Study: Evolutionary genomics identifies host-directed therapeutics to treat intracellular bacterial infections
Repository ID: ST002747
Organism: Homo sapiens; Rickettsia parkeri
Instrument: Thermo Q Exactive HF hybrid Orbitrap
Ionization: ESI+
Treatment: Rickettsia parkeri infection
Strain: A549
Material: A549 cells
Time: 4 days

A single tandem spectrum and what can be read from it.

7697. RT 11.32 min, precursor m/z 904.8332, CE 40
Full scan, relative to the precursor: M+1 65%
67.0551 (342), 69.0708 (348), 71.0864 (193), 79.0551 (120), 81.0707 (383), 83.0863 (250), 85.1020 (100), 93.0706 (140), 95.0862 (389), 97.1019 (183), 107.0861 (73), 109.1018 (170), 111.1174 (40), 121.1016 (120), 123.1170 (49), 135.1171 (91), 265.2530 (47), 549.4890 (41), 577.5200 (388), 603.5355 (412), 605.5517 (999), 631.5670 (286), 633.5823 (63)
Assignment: Assigned ions: 95.0862 C7H11+, 81.0707 C6H9+. Lipid: TG 54:2 (C57H106O6, [M+NH4]+).
